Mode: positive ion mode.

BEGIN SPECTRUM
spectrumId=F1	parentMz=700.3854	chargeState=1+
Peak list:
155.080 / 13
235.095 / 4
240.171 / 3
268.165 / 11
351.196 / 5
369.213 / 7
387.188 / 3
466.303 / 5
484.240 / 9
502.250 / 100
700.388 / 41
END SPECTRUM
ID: Likely formula C31H53N7O11 ([M+H]+, ion C31H54N7O11+). Class: Carboxylic acids and derivatives. tR 10.1 min.
Peak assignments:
  155.080 C5H9N5O+•
  268.165 C13H22N3O3+
  700.388 C31H54N7O11+ precursor

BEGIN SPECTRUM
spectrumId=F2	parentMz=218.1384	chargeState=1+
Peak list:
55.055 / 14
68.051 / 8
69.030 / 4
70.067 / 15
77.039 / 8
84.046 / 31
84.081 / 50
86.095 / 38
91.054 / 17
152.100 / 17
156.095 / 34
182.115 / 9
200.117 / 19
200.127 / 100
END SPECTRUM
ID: The ion is C10H20NO4+. tR 9.9 min.
Peak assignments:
  55.055 C4H7+ (loss of C6H13NO4)
  77.039 C6H5+ (loss of C4H15NO4)
  84.081 C5H10N+ (loss of C5H10O4)
  91.054 C7H7+ (loss of C3H13NO4)
  200.127 C10H18NO3+ (loss of H2O)

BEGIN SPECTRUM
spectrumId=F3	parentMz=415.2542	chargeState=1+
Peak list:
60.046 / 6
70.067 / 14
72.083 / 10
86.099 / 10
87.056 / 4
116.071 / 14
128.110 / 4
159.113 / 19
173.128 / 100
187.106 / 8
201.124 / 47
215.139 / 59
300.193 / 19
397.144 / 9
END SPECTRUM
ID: Likely formula C19H34N4O6 ([M+H]+, ion C19H35N4O6+). tR 9.8 min.
Peak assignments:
  87.056 C3H7N2O+
  116.071 C5H10NO2+
  159.113 C7H15N2O2+
  173.128 C8H17N2O2+
  201.124 C9H17N2O3+
  215.139 C10H19N2O3+
  300.193 C14H26N3O4+ (loss of C5H9NO2)

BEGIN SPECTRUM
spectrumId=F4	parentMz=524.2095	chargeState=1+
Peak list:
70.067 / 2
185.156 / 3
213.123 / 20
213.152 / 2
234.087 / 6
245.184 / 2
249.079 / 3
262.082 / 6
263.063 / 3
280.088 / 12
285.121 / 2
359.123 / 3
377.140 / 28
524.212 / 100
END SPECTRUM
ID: Likely formula C24H31N5O7 ([M+Na]+, ion C24H31N5NaO7+). tR 10.4 min.
Candidates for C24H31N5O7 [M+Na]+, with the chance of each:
  NC(=O)CCC(NC(=O)C1CCC(=O)N1)C(=O)N1CCCC1C(=O)NC(Cc1ccccc1)C(=O)O (in silico): 0.11
  none of these: 0.89
Peak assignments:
  213.123 C10H17N2O3+
  262.082 C12H12N3O4+
  524.212 C24H31N5NaO7+ precursor

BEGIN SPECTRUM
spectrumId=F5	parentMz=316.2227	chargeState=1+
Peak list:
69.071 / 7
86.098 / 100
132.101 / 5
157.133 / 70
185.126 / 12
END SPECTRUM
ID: Likely formula C15H29N3O4 ([M+H]+, ion C15H30N3O4+). tR 9.7 min.
Candidates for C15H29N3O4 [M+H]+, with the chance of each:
  Ala-Ile-Ile, CCC(C)C(NC(=O)C(NC(=O)C(C)N)C(C)CC)C(=O)O: 0.08
  Ala-Ile-Leu, CCC(C)C(NC(=O)C(C)N)C(=O)NC(CC(C)C)C(=O)O: 0.06
  Ala-Leu-Ile, CCC(C)C(NC(=O)C(CC(C)C)NC(=O)C(C)N)C(=O)O: 0.05
  Ala-Leu-Leu, CC(C)CC(NC(=O)C(CC(C)C)NC(=O)C(C)N)C(=O)O: 0.03
  none of these: 0.78
Peak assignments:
  69.071 C5H9+
  86.098 C5H12N+
  157.133 C8H17N2O+ (loss of C7H13NO3)

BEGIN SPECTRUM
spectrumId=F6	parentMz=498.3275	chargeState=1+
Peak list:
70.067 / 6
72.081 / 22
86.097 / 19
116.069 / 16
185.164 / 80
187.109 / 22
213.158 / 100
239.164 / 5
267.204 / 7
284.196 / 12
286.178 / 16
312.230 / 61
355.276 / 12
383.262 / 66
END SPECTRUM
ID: Likely formula C24H43N5O6 ([M+H]+, ion C24H44N5O6+). Class: Polypeptides. tR 9.8 min.
Peak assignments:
  72.081 C4H10N+
  86.097 C5H12N+
  187.109 C8H15N2O3+
  239.164 C14H23O3+
  267.204 C10H27N4O4+
  284.196 C14H26N3O3+
  355.276 C23H35N2O+ (loss of CH9N3O5)

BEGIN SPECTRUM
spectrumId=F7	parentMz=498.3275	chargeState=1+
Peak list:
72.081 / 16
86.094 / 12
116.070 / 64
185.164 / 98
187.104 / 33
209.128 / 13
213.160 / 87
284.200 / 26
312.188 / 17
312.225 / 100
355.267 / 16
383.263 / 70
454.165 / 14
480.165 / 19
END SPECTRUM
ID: Likely formula C24H43N5O6 ([M+H]+, ion C24H44N5O6+). Class: Polypeptides. tR 9.8 min.
Peak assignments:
  72.081 C4H10N+
  116.070 C5H10NO2+
  209.128 C11H17N2O2+
  213.160 C11H21N2O2+
  312.188 C10H26N5O6+ (loss of C14H18)
  312.225 C11H30N5O5+ (loss of C13H14O)

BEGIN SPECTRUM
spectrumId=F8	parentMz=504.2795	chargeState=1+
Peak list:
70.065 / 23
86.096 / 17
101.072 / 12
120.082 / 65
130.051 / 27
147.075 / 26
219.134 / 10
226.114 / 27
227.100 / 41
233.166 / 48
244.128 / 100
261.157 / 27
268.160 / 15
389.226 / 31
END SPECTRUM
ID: The ion is C25H38N5O6+. tR 9.6 min.
Peak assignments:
  70.065 C4H8N+
  86.096 C5H12N+
  101.072 C4H9N2O+
  120.082 C8H10N+
  130.051 C5H8NO3+
  219.134 C9H19N2O4+
  226.114 C5H16N5O5+
  227.100 C5H15N4O6+
  233.166 C14H21N2O+
  244.128 C10H18N3O4+
  261.157 C10H21N4O4+
  389.226 C16H31N5O6+•

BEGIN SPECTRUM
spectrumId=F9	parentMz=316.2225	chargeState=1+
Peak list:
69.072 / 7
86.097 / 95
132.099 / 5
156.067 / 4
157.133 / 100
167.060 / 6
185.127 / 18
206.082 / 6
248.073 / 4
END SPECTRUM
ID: Likely formula C15H29N3O4 ([M+H]+, ion C15H30N3O4+). tR 9.7 min.
Candidates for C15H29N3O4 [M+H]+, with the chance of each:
  Ala-Ile-Ile, CCC(C)C(NC(=O)C(NC(=O)C(C)N)C(C)CC)C(=O)O: 0.08
  Ala-Ile-Leu, CCC(C)C(NC(=O)C(C)N)C(=O)NC(CC(C)C)C(=O)O: 0.06
  Ala-Leu-Ile, CCC(C)C(NC(=O)C(CC(C)C)NC(=O)C(C)N)C(=O)O: 0.05
  Ala-Leu-Leu, CC(C)CC(NC(=O)C(CC(C)C)NC(=O)C(C)N)C(=O)O: 0.03
  none of these: 0.78
Peak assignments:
  86.097 C5H12N+
  157.133 C8H17N2O+ (loss of C7H13NO3)
  185.127 C9H17N2O2+ (loss of C6H13NO2)

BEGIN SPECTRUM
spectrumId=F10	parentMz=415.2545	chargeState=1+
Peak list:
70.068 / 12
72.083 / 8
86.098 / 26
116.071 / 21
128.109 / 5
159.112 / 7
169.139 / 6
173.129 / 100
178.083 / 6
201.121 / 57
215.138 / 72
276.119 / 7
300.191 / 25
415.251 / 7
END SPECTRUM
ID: Likely formula C19H34N4O6 ([M+H]+, ion C19H35N4O6+). tR 9.7 min.
Peak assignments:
  116.071 C5H10NO2+
  159.112 C7H15N2O2+
  173.129 C8H17N2O2+
  178.083 C5H12N3O4+
  215.138 C10H19N2O3+
  276.119 C10H18N3O6+ (loss of C9H17N)
  300.191 C14H26N3O4+ (loss of C5H9NO2)
  415.251 C19H35N4O6+ precursor

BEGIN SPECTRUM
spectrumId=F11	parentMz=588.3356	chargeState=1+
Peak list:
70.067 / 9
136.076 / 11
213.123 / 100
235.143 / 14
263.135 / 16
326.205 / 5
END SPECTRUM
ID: Likely formula C30H45N5O7 ([M+H]+, ion C30H46N5O7+). Class: Polypeptides. tR 9.8 min.
Candidates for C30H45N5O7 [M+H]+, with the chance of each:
  CCC(C)C(NC(=O)C(NC(=O)C(N)Cc1ccc(O)cc1)C(C)C)C(=O)N1CCCC1C(=O)N1CCCC1C(=O)O (in silico): 0.14
  CC(C)CC(NC(=O)C(NC(=O)C(N)Cc1ccc(O)cc1)C(C)C)C(=O)N1CCCC1C(=O)N1CCCC1C(=O)O (in silico): 0.07
  none of these: 0.79
Peak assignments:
  136.076 C8H10NO+
  213.123 C10H17N2O3+
  263.135 C9H19N4O5+

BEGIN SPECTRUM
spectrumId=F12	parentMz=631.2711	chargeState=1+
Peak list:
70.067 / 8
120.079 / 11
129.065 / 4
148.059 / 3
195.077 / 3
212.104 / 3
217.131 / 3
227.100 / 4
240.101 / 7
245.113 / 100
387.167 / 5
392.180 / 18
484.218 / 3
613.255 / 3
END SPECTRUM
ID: Likely formula C29H38N6O10 ([M+H]+, ion C29H39N6O10+). Class: Polypeptides. tR 10.0 min.
Candidates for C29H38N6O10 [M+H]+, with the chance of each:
  NC(=O)CCC(NC(=O)C1CCC(=O)N1)C(=O)NC(Cc1ccccc1)C(=O)N1CCCC1C(=O)NC(CCC(=O)O)C(=O)O (in silico): 0.21
  none of these: 0.79
Peak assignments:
  240.101 C15H14NO2+
  245.113 C10H17N2O5+

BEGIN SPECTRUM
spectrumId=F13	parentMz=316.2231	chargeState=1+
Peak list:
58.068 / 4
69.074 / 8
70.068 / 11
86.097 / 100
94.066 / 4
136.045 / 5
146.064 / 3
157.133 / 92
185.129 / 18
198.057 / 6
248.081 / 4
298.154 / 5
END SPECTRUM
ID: Likely formula C15H29N3O4 ([M+H]+, ion C15H30N3O4+). Another ion of the same compound would help confirm this. tR 9.7 min.
Peak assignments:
  86.097 C5H12N+
  157.133 C8H17N2O+ (loss of C7H13NO3)
  185.129 C9H17N2O2+ (loss of C6H13NO2)

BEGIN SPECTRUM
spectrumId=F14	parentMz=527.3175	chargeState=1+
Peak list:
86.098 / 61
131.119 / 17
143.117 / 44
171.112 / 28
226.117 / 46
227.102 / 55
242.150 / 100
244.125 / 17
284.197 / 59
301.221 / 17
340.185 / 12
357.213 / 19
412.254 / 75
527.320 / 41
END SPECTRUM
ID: Likely formula C24H42N6O7 ([M+H]+, ion C24H43N6O7+). Class: Carboxylic acids and derivatives. tR 9.9 min.
Peak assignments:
  143.117 C7H15N2O+
  171.112 C8H15N2O2+
  242.150 C11H20N3O3+
  244.125 C5H18N5O6+
  284.197 C14H26N3O3+
  357.213 C16H29N4O5+ (loss of C8H14N2O2)
  412.254 C19H34N5O5+ (loss of C5H9NO2)
  527.320 C24H43N6O7+ precursor

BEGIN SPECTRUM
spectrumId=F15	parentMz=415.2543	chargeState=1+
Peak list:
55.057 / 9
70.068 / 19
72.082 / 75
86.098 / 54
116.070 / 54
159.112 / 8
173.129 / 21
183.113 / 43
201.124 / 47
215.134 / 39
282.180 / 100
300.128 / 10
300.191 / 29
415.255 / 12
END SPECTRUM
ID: Likely formula C19H34N4O6 ([M+H]+, ion C19H35N4O6+). Class: Polypeptides. tR 10.0 min.
Candidates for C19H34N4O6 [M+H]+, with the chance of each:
  CCC(C)C(N)C(=O)NC(CO)C(=O)NC(C(=O)N1CCCC1C(=O)O)C(C)C (in silico): 0.16
  none of these: 0.84
Peak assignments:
  116.070 C5H10NO2+
  159.112 C7H15N2O2+
  173.129 C8H17N2O2+
  183.113 C9H15N2O2+
  201.124 C9H17N2O3+
  282.180 C14H24N3O3+ (loss of C5H11NO3)
  300.191 C14H26N3O4+ (loss of C5H9NO2)
  415.255 C19H35N4O6+ precursor

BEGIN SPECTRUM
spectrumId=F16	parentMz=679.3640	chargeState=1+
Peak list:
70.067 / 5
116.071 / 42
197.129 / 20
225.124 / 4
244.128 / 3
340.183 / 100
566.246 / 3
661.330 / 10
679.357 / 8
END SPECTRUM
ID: The ion is C32H51N6O10+. tR 10.0 min.
Peak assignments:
  116.071 C5H10NO2+
  197.129 C10H17N2O2+
  661.330 C32H47N5O10+•

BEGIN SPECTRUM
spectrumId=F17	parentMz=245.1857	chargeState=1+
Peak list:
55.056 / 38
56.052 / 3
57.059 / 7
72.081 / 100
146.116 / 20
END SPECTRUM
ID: Likely formula C12H24N2O3 ([M+H]+, ion C12H25N2O3+). Class: Carboxylic acids and derivatives. tR 10.3 min.
Peak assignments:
  72.081 C4H10N+ (loss of C8H15NO3)

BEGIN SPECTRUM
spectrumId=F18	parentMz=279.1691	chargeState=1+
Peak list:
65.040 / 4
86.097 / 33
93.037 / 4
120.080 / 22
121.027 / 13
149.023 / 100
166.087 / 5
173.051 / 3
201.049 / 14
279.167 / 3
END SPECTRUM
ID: Likely formula C15H22N2O3 ([M+H]+, ion C15H23N2O3+). Class: Carboxylic acids and derivatives. tR 10.4 min.
Candidates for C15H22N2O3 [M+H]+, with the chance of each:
  H-Leu-Phe-OH, CC(C)CC(N)C(=O)NC(Cc1ccccc1)C(=O)O: 0.05
  H-Phe-Leu-OH, CC(C)CC(NC(=O)C(N)Cc1ccccc1)C(=O)O: 0.05
  none of these: 0.90
Peak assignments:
  86.097 C5H12N+ (loss of C10H11NO3)
  120.080 C8H10N+ (loss of C7H13NO3)
  149.023 C8H5O3+ (loss of C7H18N2)
  166.087 C9H12NO2+ (loss of C6H11NO)

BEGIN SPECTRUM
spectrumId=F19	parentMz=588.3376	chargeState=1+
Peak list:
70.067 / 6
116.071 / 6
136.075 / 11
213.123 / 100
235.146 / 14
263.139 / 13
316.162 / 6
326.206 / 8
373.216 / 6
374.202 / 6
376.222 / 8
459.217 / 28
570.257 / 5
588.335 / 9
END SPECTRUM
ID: Likely formula C30H45N5O7 ([M+H]+, ion C30H46N5O7+). Class: Polypeptides. tR 9.6 min.
Candidates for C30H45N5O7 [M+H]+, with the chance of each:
  CCC(C)C(NC(=O)C(NC(=O)C(N)Cc1ccc(O)cc1)C(C)C)C(=O)N1CCCC1C(=O)N1CCCC1C(=O)O (in silico): 0.14
  CC(C)CC(NC(=O)C(NC(=O)C(N)Cc1ccc(O)cc1)C(C)C)C(=O)N1CCCC1C(=O)N1CCCC1C(=O)O (in silico): 0.07
  none of these: 0.79
Peak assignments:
  116.071 C5H10NO2+
  136.075 C8H10NO+
  235.146 C13H19N2O2+
  263.139 C14H19N2O3+
  316.162 C12H22N5O5+
  374.202 C15H28N5O6+
  459.217 C27H29N3O4+•
  588.335 C30H46N5O7+ precursor

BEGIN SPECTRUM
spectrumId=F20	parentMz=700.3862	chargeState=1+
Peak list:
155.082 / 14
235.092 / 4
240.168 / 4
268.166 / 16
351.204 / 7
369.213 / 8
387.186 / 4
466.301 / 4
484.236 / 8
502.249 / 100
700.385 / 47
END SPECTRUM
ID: Likely formula C31H53N7O11 ([M+H]+, ion C31H54N7O11+). Class: Carboxylic acids and derivatives. tR 10.1 min.
Peak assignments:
  155.082 C7H11N2O2+
  268.166 C13H22N3O3+
  484.236 C16H34N7O10+
  700.385 C31H54N7O11+ precursor

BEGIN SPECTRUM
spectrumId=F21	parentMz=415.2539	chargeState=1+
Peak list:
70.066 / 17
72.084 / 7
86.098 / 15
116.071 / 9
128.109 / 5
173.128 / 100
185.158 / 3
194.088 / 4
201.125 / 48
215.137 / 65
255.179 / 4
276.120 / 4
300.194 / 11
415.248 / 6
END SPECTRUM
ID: Likely formula C19H34N4O6 ([M+H]+, ion C19H35N4O6+). tR 9.7 min.
Peak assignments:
  70.066 C4H8N+
  116.071 C5H10NO2+
  173.128 C8H17N2O2+
  201.125 C12H15N3+•

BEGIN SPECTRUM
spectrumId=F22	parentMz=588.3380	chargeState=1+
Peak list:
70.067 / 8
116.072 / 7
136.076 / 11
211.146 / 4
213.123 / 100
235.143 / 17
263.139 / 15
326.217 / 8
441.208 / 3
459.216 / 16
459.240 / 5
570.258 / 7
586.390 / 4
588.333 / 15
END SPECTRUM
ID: Likely formula C30H45N5O7 ([M+H]+, ion C30H46N5O7+). Class: Polypeptides. tR 9.7 min.
Candidates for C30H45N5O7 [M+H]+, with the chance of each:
  CCC(C)C(NC(=O)C(NC(=O)C(N)Cc1ccc(O)cc1)C(C)C)C(=O)N1CCCC1C(=O)N1CCCC1C(=O)O (in silico): 0.14
  CC(C)CC(NC(=O)C(NC(=O)C(N)Cc1ccc(O)cc1)C(C)C)C(=O)N1CCCC1C(=O)N1CCCC1C(=O)O (in silico): 0.07
  none of these: 0.79
Peak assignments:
  136.076 C8H10NO+
  213.123 C10H17N2O3+
  235.143 C13H19N2O2+
  263.139 C14H19N2O3+
  588.333 C30H46N5O7+ precursor

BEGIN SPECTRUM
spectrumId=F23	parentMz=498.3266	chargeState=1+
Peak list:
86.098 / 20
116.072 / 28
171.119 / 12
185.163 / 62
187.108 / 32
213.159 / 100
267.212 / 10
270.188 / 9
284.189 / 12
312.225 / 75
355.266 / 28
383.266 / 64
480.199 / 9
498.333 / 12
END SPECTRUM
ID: Likely formula C24H43N5O6 ([M+H]+, ion C24H44N5O6+). Class: Polypeptides. tR 9.8 min.
Peak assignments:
  86.098 C5H12N+
  187.108 C8H15N2O3+
  267.212 C20H27+
  312.225 C11H30N5O5+ (loss of C13H14O)
  383.266 C19H35N4O4+ (loss of C5H9NO2)
  498.333 C24H44N5O6+ precursor

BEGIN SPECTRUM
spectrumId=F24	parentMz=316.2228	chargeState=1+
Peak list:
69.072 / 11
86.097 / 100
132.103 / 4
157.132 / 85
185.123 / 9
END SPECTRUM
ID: Likely formula C15H29N3O4 ([M+H]+, ion C15H30N3O4+). Another ion of the same compound would help confirm this. tR 9.7 min.
Peak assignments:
  86.097 C5H12N+
  132.103 C6H14NO2+ (loss of C9H16N2O2)

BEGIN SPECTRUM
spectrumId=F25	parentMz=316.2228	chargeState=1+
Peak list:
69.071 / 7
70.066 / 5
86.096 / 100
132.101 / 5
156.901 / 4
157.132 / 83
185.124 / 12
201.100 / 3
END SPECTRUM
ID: Likely formula C15H29N3O4 ([M+H]+, ion C15H30N3O4+). Another ion of the same compound would help confirm this. tR 9.6 min.
Peak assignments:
  69.071 C5H9+
  70.066 C4H8N+
  86.096 C5H12N+

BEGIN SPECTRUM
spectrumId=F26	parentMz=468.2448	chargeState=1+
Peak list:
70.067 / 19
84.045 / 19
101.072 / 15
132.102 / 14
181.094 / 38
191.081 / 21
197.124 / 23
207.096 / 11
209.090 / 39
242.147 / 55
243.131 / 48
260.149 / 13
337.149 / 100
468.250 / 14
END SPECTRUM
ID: Likely formula C21H33N5O7 ([M+H]+, ion C21H34N5O7+). tR 10.4 min.
Peak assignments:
  84.045 C4H6NO+
  132.102 C6H14NO2+
  181.094 C4H13N4O4+
  191.081 C10H11N2O2+
  197.124 C5H17N4O4+
  242.147 C6H20N5O5+
  243.131 C6H19N4O6+
  260.149 C12H22NO5+
  337.149 C15H21N4O5+ (loss of C6H13NO2)
  468.250 C21H34N5O7+ precursor

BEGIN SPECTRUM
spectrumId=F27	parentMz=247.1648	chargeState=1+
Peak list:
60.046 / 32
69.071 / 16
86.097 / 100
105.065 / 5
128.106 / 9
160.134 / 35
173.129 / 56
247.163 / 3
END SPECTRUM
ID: Likely formula C11H22N2O4 ([M+H]+, ion C11H23N2O4+). Class: Carboxylic acids and derivatives. tR 9.7 min.
Candidates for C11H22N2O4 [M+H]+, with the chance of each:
  CCOC(=O)C(NC(=O)C(N)CO)C(C)CC (in silico): 0.19
  none of these: 0.81
Peak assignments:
  86.097 C5H12N+ (loss of C6H11NO4)
  105.065 C3H9N2O2+ (loss of C8H14O2)
  128.106 C7H14NO+ (loss of C4H9NO3)
  160.134 C8H18NO2+ (loss of C3H5NO2)
  173.129 C8H17N2O2+ (loss of C3H6O2)

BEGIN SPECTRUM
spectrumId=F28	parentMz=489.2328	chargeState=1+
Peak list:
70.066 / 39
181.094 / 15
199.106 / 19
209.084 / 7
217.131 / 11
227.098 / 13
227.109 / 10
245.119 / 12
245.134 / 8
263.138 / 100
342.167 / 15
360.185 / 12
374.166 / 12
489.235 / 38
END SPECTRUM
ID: Likely formula C24H32N4O7 ([M+H]+, ion C24H33N4O7+). Class: Polypeptides. tR 9.8 min.
Peak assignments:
  70.066 C4H8N+
  181.094 C4H13N4O4+
  217.131 C8H17N4O3+
  227.098 C5H15N4O6+
  245.119 C15H17O3+
  245.134 C19H17+
  263.138 C14H19N2O3+
  342.167 C15H24N3O6+ (loss of C9H9NO)
  360.185 C23H24N2O2+•
  489.235 C24H33N4O7+ precursor

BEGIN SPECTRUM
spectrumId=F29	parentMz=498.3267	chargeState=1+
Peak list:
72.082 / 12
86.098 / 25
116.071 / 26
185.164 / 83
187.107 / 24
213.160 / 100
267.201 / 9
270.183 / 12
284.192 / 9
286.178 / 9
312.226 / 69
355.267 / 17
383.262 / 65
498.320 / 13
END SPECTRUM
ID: Likely formula C24H43N5O6 ([M+H]+, ion C24H44N5O6+). Class: Polypeptides. tR 9.8 min.
Peak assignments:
  72.082 C4H10N+
  116.071 C5H10NO2+
  213.160 C11H21N2O2+
  284.192 C9H26N5O5+
  312.226 C11H30N5O5+ (loss of C13H14O)

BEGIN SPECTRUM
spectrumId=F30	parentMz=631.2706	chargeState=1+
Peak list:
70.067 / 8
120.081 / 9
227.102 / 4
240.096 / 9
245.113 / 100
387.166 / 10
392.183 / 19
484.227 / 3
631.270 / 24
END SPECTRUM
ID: Likely formula C29H38N6O10 ([M+H]+, ion C29H39N6O10+). Class: Polypeptides. tR 10.0 min.
Candidates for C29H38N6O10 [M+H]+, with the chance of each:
  NC(=O)CCC(NC(=O)C1CCC(=O)N1)C(=O)NC(Cc1ccccc1)C(=O)N1CCCC1C(=O)NC(CCC(=O)O)C(=O)O (in silico): 0.21
  none of these: 0.79
Peak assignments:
  120.081 C8H10N+
  227.102 C10H15N2O4+
  245.113 C10H17N2O5+
  392.183 C19H26N3O6+
  631.270 C29H39N6O10+ precursor

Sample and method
Source given for the study: vinegar
Mass spectrometer: Agilent 5977B,  TripleTOF5600
Material: commercial vinegar
Data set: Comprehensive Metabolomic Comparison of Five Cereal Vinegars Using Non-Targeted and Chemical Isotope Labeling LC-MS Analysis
